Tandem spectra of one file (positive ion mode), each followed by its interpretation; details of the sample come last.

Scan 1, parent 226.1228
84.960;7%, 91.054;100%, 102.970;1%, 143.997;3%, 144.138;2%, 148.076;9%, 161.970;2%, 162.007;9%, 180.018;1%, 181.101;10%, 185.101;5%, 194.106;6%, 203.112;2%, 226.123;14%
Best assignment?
The ion is C15H16NO+. Retention 542 s.
Fragment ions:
  91.054 C7H7+ (C8H9NO lost)
  148.076 C9H10NO+ (C6H6 lost)
  181.101 C14H13+ (CH3NO lost)
  226.123 C15H16NO+ precursor

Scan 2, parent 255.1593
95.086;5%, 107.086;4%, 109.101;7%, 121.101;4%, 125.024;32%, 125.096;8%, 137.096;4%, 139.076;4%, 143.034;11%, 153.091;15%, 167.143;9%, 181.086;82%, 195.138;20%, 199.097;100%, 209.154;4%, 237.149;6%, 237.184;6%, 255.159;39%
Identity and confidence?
The ion is C14H23O4+. Retention 538 s.
Fragment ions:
  95.086 C7H11+ (C7H12O4 lost)
  109.101 C8H13+ (C6H10O4 lost)
  121.101 C9H13+ (C5H10O4 lost)
  125.024 C6H5O3+ (C8H18O lost)
  125.096 C8H13O+ (C6H10O3 lost)
  137.096 C9H13O+ (C5H10O3 lost)
  139.076 C8H11O2+ (C6H12O2 lost)
  143.034 C6H7O4+ (C8H16 lost)
  153.091 C9H13O2+ (C5H10O2 lost)
  167.143 C11H19O+ (C3H4O3 lost)
  181.086 C10H13O3+ (C4H10O lost)
  195.138 C12H19O2+ (C2H4O2 lost)
  199.097 C10H15O4+ (C4H8 lost)
  237.149 C14H21O3+ (H2O lost)
  255.159 C14H23O4+ precursor

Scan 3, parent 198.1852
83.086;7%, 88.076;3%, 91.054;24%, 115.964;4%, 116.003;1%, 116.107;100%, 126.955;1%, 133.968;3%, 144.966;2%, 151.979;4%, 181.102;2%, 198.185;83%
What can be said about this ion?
C12H24NO+; most likely C12H23NO as [M+H]+. No structure assigned. Retention 541 s.
Possible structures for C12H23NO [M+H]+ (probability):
  N-cyclohexylhexanamide, CCCCCC(=O)NC1CCCCC1 0.23
  none of these 0.77
Fragment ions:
  83.086 C6H11+ (C6H13NO lost)
  91.054 C7H7+ (C5H17NO lost)
  116.107 C6H14NO+ (C6H10 lost)
  198.185 C12H24NO+ precursor

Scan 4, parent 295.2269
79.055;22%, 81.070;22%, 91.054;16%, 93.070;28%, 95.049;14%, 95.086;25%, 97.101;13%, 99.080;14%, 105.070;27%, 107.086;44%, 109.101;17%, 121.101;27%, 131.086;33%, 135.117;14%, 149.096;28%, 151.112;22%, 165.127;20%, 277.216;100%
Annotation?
The ion is C18H31O3+. Retention 546 s.
Fragment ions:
  79.055 C6H7+
  81.070 C6H9+
  91.054 C7H7+
  93.070 C7H9+
  95.049 C6H7O+
  95.086 C7H11+
  97.101 C7H13+ (C11H18O3 lost)
  99.080 C6H11O+ (C12H20O2 lost)
  105.070 C8H9+ (C10H22O3 lost)
  107.086 C8H11+ (C10H20O3 lost)
  109.101 C8H13+ (C10H18O3 lost)
  121.101 C9H13+ (C9H18O3 lost)
  131.086 C10H11+ (C8H20O3 lost)
  135.117 C10H15+ (C8H16O3 lost)
  149.096 C10H13O+ (C8H18O2 lost)
  151.112 C10H15O+ (C8H16O2 lost)
  165.127 C11H17O+ (C7H14O2 lost)
  277.216 C18H29O2+ (H2O lost)

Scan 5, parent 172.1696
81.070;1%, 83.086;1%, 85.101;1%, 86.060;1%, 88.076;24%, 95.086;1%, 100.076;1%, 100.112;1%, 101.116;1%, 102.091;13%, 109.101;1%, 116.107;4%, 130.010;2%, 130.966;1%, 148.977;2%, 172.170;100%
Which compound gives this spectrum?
C10H22NO+; most likely C10H21NO as [M+H]+. No structure assigned. Retention 543 s.
Possible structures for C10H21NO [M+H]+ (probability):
  Decanamide, CCCCCCCCCC(N)=O 0.20
  none of these 0.80
Fragment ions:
  85.101 C6H13+ (C4H9NO lost)
  88.076 C4H10NO+ (C6H12 lost)
  100.076 C5H10NO+ (C5H12 lost)
  102.091 C5H12NO+ (C5H10 lost)
  109.101 C8H13+ (C2H9NO lost)
  116.107 C6H14NO+ (C4H8 lost)
  172.170 C10H22NO+ precursor

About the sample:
Source given for the study: environmental samples
MS platform: Q Exactive
Sample: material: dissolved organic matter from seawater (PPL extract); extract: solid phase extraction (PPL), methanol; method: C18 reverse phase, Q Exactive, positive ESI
Title: Lab ETNP 2017 and 2018
Keywords: DOM, marine metabolomes
MassIVE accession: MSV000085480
